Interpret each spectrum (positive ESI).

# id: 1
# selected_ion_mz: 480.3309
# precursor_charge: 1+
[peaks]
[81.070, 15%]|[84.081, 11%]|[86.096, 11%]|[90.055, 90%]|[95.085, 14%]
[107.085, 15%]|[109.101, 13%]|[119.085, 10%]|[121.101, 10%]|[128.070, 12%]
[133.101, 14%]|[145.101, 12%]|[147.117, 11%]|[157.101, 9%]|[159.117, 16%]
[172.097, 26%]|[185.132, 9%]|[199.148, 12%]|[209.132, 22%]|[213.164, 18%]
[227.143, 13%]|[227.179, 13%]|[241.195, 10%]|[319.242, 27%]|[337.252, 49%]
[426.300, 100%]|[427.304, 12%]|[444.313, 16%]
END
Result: Ala-CA, CC(NC(=O)CCC(C)C1CCC2C3C(O)CC4CC(O)CCC4(C)C3CC(O)C12C)C(=O)O or a close isomer (C27H45NO6, [M+H]+). Likely class: Steroids and steroid derivatives. Confidence 0.93. Retention 270 s.
Ranked candidates for C27H45NO6 [M+H]+: Ala-CA, CC(NC(=O)CCC(C)C1CCC2C3C(O)CC4CC(O)CCC4(C)C3CC(O)C12C)C(=O)O (0.18) | CC(CCC(=O)NCCC(=O)O)C1CCC2C3C(O)CC4CC(O)CCC4(C)C3CC(O)C12C (0.03) | not listed (0.79)
Peak assignments: 81.070: C6H9+ | 84.081: C5H10N+ | 86.096: C5H12N+ | 90.055: C3H8NO2+ | 95.085: C7H11+ | 107.085: C8H11+ | 109.101: C8H13+ | 119.085: C9H11+ | 121.101: C9H13+ | 128.070: C6H10NO2+ | 133.101: C10H13+ | 145.101: C11H13+ | 147.117: C11H15+ | 157.101: C12H13+ | 159.117: C12H15+ | 172.097: C8H14NO3+ | 185.132: C14H17+ | 199.148: C15H19+ | 209.132: C16H17+ | 213.164: C16H21+ | 227.143: C16H19O+ | 227.179: C17H23+ | 241.195: C18H25+ | 319.242: C24H31+ | 337.252: C24H33O+ | 426.300: C27H40NO3+ (loss of 3 H2O)

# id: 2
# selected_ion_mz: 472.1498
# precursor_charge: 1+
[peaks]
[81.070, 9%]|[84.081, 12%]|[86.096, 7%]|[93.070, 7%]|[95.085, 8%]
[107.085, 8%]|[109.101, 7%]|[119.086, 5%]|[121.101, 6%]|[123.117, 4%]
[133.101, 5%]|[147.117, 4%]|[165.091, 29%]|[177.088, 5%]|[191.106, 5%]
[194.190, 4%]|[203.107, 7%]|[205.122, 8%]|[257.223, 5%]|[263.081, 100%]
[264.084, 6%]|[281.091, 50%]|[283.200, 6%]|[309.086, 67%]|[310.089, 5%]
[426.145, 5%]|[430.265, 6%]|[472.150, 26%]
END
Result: Ion C26H22N3O6+, likely [M+H]+ of C26H21N3O6; structure open. Confidence 0.95. Retention 272 s.
Ranked candidates for C26H21N3O6 [M+H]+: O=C(NC(Cc1ccc(O)cc1)C(=O)O)c1cc2c([nH]c3ccccc32)c(-c2ccc(CO)o2)n1 (in silico) (0.20) | not listed (0.80)
Peak assignments: 81.070: C6H9+ | 84.081: C5H10N+ | 93.070: C7H9+ | 95.085: C7H11+ | 107.085: C8H11+ | 109.101: C8H13+ | 119.086: C9H11+ | 121.101: C9H13+ | 133.101: C10H13+ | 165.091: C10H13O2+ | 191.106: C12H15O2+ | 203.107: C13H15O2+ | 263.081: C16H11N2O2+ | 281.091: C16H13N2O3+ | 309.086: C17H13N2O4+ | 426.145: C25H20N3O4+ (loss of CH2O2) | 472.150: C26H22N3O6+ precursor

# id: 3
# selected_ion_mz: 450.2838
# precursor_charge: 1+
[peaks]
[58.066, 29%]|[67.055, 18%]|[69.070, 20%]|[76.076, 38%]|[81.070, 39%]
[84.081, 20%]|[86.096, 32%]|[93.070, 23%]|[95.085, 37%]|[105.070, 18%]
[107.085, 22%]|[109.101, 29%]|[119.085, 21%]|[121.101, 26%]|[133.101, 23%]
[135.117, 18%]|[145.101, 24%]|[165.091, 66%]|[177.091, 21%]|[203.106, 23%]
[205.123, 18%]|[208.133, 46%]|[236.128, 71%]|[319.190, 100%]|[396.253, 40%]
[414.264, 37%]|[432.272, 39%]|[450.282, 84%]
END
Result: The ion is C25H40NO6+. Confidence 0.98. Retention 274 s.
Peak assignments: 58.066: C3H8N+ | 67.055: C5H7+ | 69.070: C5H9+ | 76.076: C3H10NO+ | 81.070: C6H9+ | 84.081: C5H10N+ | 86.096: C5H12N+ | 93.070: C7H9+ | 95.085: C7H11+ | 105.070: C8H9+ | 107.085: C8H11+ | 109.101: C8H13+ | 119.085: C9H11+ | 121.101: C9H13+ | 133.101: C10H13+ | 135.117: C10H15+ | 145.101: C11H13+ | 165.091: C10H13O2+ | 177.091: C11H13O2+ | 203.106: C13H15O2+ | 205.123: C13H17O2+ | 208.133: C12H18NO2+ | 236.128: C13H18NO3+ | 319.190: C19H27O4+ | 396.253: C25H34NO3+ (loss of 3 H2O) | 414.264: C25H36NO4+ (loss of 2 H2O) | 432.272: C25H38NO5+ (loss of H2O) | 450.282: C25H40NO6+ precursor

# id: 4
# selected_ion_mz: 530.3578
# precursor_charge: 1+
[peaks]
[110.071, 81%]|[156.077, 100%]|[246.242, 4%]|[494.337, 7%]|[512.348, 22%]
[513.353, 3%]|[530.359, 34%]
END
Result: [M+H]+, C30H47N3O5, CC(CCC(=O)NC(Cc1c[nH]cn1)C(=O)O)C1CCC2C3C(O)CC4CC(O)CCC4(C)C3CCC12C, His-CDCA [level 2] The isomer His-HDCA (CC(CCC(=O)NC(Cc1c[nH]cn1)C(=O)O)C1CCC2C3CC(O)C4CC(O)CCC4(C)C3CCC12C) fits about as well. Retention 276 s.
Peak assignments: 110.071: C5H8N3+ | 156.077: C6H10N3O2+ | 494.337: C30H44N3O3+ (loss of 2 H2O) | 512.348: C30H46N3O4+ (loss of H2O) | 530.359: C30H48N3O5+ precursor

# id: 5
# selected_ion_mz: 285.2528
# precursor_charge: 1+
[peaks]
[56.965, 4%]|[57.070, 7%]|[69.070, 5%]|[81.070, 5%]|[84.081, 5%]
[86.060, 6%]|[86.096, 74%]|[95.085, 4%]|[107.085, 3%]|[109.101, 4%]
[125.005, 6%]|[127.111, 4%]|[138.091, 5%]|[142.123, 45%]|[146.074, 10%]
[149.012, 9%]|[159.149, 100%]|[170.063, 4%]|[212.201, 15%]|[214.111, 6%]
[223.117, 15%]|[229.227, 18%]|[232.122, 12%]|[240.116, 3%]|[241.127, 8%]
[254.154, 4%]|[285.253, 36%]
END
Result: Ion C16H33N2O2+, likely [M+H]+ of C16H32N2O2; structure open. Likely class: Carboxylic acids and derivatives. Confidence 0.97. Retention 277 s.
Ranked candidates for C16H32N2O2 [M+H]+: CCCCCCCC(=O)NCCCCCNC(=O)CC (in silico) (0.12) | not listed (0.88)
Peak assignments: 57.070: C4H9+ | 69.070: C5H9+ | 81.070: C6H9+ | 84.081: C5H10N+ | 86.060: C4H8NO+ | 86.096: C5H12N+ | 109.101: C8H13+ | 138.091: C8H12NO+ | 142.123: C8H16NO+ | 159.149: C8H19N2O+ | 212.201: C13H26NO+ (loss of C3H7NO) | 229.227: C13H29N2O+ (loss of C3H4O) | 285.253: C16H33N2O2+ precursor

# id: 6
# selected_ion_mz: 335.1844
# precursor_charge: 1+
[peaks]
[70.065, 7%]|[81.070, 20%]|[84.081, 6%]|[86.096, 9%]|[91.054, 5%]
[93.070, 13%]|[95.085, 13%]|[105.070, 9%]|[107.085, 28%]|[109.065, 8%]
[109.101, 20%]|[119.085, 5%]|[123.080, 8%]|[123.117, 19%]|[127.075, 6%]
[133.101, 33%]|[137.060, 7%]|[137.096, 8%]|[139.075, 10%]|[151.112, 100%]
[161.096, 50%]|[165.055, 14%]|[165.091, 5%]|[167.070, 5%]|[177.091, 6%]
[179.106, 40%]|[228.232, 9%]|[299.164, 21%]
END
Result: The ion is C19H27O5+. Confidence 0.99. Retention 278 s.
Peak assignments: 81.070: C6H9+ | 91.054: C7H7+ | 93.070: C7H9+ | 95.085: C7H11+ | 105.070: C8H9+ | 107.085: C8H11+ | 109.065: C7H9O+ | 109.101: C8H13+ | 119.085: C9H11+ | 123.080: C8H11O+ | 123.117: C9H15+ | 127.075: C7H11O2+ | 133.101: C10H13+ | 137.060: C8H9O2+ | 137.096: C9H13O+ | 139.075: C8H11O2+ | 151.112: C10H15O+ | 161.096: C11H13O+ | 165.055: C9H9O3+ | 165.091: C10H13O2+ | 167.070: C9H11O3+ | 177.091: C11H13O2+ | 179.106: C11H15O2+ | 299.164: C19H23O3+ (loss of 2 H2O)

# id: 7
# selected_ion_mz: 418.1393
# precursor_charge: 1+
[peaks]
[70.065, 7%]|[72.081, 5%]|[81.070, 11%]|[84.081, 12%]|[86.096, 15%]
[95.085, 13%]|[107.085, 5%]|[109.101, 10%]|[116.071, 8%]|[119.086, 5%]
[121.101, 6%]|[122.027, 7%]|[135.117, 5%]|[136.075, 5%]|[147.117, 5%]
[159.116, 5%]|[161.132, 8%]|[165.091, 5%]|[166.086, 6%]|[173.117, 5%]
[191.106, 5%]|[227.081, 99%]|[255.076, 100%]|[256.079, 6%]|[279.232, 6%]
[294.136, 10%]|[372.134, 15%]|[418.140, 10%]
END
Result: Ion C23H20N3O5+, likely [M+H]+ of C23H19N3O5; structure open. Likely class: Carboxylic acids and derivatives. Confidence 0.98. Retention 279 s.
Ranked candidates for C23H19N3O5 [M+H]+: CC(=O)c1nc(C(=O)NC(Cc2ccc(O)cc2)C(=O)O)cc2c1[nH]c1ccccc12 (in silico) (0.20) | not listed (0.80)
Peak assignments: 70.065: C4H8N+ | 72.081: C4H10N+ | 81.070: C6H9+ | 84.081: C5H10N+ | 95.085: C7H11+ | 107.085: C8H11+ | 116.071: C5H10NO2+ | 119.086: C9H11+ | 121.101: C9H13+ | 136.075: C8H10NO+ | 165.091: C10H13O2+ | 166.086: C9H12NO2+ | 227.081: C13H11N2O2+ | 255.076: C14H11N2O3+ | 372.134: C22H18N3O3+ (loss of CH2O2) | 418.140: C23H20N3O5+ precursor

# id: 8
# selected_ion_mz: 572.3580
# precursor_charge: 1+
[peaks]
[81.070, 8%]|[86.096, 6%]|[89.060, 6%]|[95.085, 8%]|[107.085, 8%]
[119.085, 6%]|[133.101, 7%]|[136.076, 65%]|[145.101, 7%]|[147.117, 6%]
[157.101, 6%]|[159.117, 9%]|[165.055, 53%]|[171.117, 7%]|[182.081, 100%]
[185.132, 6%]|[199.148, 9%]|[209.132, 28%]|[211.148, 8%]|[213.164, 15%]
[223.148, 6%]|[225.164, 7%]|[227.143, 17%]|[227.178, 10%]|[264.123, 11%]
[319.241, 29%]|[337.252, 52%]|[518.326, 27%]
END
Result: Ion C33H50NO7+, likely [M+H]+ of C33H49NO7; structure open. Likely class: Steroids and steroid derivatives. Confidence 0.95. Retention 283 s.
Peak assignments: 81.070: C6H9+ | 86.096: C5H12N+ | 95.085: C7H11+ | 107.085: C8H11+ | 119.085: C9H11+ | 133.101: C10H13+ | 136.076: C8H10NO+ | 145.101: C11H13+ | 147.117: C11H15+ | 157.101: C12H13+ | 159.117: C12H15+ | 165.055: C9H9O3+ | 171.117: C13H15+ | 182.081: C9H12NO3+ | 185.132: C14H17+ | 199.148: C15H19+ | 209.132: C16H17+ | 211.148: C16H19+ | 213.164: C16H21+ | 223.148: C17H19+ | 225.164: C17H21+ | 227.143: C16H19O+ | 227.178: C17H23+ | 264.123: C14H18NO4+ | 319.241: C24H31+ | 337.252: C24H33O+ | 518.326: C33H44NO4+ (loss of 3 H2O)

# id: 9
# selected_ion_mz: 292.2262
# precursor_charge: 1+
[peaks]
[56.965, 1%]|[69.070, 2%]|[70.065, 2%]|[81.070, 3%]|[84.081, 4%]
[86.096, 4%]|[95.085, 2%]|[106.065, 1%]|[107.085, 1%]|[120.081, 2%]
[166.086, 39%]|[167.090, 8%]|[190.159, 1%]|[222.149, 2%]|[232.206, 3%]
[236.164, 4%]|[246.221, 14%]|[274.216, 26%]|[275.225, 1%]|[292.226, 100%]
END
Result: Ion C18H30NO2+, likely [M+H]+ of C18H29NO2; structure open. Confidence 0.82. Retention 283 s.
Peak assignments: 69.070: C5H9+ | 70.065: C4H8N+ | 81.070: C6H9+ | 84.081: C5H10N+ | 86.096: C5H12N+ | 95.085: C7H11+ | 120.081: C8H10N+ | 166.086: C9H12NO2+ | 222.149: C13H20NO2+ (loss of C5H10) | 232.206: C16H26N+ (loss of C2H4O2) | 236.164: C14H22NO2+ (loss of C4H8) | 246.221: C17H28N+ (loss of CH2O2) | 274.216: C18H28NO+ (loss of H2O) | 292.226: C18H30NO2+ precursor

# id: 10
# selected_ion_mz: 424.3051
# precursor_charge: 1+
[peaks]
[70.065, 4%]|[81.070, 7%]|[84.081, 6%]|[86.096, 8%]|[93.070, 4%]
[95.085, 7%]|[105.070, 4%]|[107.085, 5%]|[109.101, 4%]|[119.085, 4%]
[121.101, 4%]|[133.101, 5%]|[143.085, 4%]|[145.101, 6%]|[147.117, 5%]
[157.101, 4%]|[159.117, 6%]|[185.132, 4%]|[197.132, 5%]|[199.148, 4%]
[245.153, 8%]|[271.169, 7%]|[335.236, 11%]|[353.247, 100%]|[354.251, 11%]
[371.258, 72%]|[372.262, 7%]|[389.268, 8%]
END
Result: The ion is C24H42NO5+. Likely class: Steroids and steroid derivatives. Confidence 1.00. Retention 285 s.
Peak assignments: 81.070: C6H9+ | 93.070: C7H9+ | 95.085: C7H11+ | 105.070: C8H9+ | 107.085: C8H11+ | 109.101: C8H13+ | 121.101: C9H13+ | 133.101: C10H13+ | 145.101: C11H13+ | 147.117: C11H15+ | 157.101: C12H13+ | 159.117: C12H15+ | 197.132: C15H17+ | 335.236: C24H31O+ (loss of H11NO4) | 353.247: C24H33O2+ (loss of H9NO3) | 371.258: C24H35O3+ (loss of 2 H2O + NH3) | 389.268: C24H37O4+ (loss of H2O + NH3)

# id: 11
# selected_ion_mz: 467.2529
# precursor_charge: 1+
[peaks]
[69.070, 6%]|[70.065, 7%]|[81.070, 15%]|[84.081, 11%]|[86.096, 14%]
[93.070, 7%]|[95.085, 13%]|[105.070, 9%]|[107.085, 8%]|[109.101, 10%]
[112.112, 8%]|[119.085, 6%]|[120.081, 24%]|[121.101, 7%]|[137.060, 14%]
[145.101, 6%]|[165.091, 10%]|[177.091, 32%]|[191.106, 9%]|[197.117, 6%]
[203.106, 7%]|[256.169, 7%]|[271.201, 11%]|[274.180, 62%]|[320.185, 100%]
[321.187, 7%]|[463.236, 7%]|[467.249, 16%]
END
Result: The ion is C27H35N2O5+. Confidence 0.95. Retention 285 s.
Peak assignments: 69.070: C5H9+ | 70.065: C4H8N+ | 81.070: C6H9+ | 84.081: C5H10N+ | 86.096: C5H12N+ | 93.070: C7H9+ | 95.085: C7H11+ | 105.070: C8H9+ | 107.085: C8H11+ | 109.101: C8H13+ | 112.112: C7H14N+ | 119.085: C9H11+ | 120.081: C8H10N+ | 121.101: C9H13+ | 137.060: C8H9O2+ | 145.101: C11H13+ | 165.091: C10H13O2+ | 177.091: C11H13O2+ | 191.106: C12H15O2+ | 197.117: C11H17O3+ | 203.106: C13H15O2+ | 256.169: C17H22NO+ | 271.201: C14H27N2O3+ | 274.180: C17H24NO2+ | 320.185: C18H26NO4+ | 467.249: C27H35N2O5+ precursor

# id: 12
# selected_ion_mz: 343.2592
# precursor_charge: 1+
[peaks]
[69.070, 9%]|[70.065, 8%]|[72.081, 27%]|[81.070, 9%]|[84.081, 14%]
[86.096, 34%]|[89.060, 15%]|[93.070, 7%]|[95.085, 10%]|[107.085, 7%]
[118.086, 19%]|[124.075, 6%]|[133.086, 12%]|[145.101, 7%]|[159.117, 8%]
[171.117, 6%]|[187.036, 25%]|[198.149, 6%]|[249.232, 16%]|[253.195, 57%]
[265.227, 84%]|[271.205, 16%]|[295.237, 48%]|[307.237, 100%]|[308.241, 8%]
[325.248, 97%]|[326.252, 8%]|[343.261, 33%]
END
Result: Best ion formula, uncertain: C18H35N2O4+. Confidence 0.80. Retention 286 s.
Peak assignments: 69.070: C5H9+ | 70.065: C4H8N+ | 72.081: C4H10N+ | 81.070: C6H9+ | 84.081: C5H10N+ | 86.096: C5H12N+ | 93.070: C7H9+ | 95.085: C7H11+ | 107.085: C8H11+ | 118.086: C5H12NO2+ | 124.075: C7H10NO+ | 145.101: C11H13+ | 159.117: C12H15+ | 171.117: C13H15+ | 198.149: C11H20NO2+ | 249.232: C16H29N2+ (loss of C2H6O4) | 265.227: C16H29N2O+ (loss of C2H6O3) | 295.237: C17H31N2O2+ (loss of CH4O2) | 307.237: C18H31N2O2+ (loss of 2 H2O) | 325.248: C18H33N2O3+ (loss of H2O) | 343.261: C18H35N2O4+ precursor

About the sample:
Species: Homo sapiens
MS platform: Q Exactive
Study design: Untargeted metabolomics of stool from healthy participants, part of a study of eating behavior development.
Clinical group: healthy
Extract: ethanol-water (9:1)
Method: C18 RP-UHPLC, Q Exactive, positive mode
Material: stool
Project: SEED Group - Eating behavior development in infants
Tags: Metabolomics
Repository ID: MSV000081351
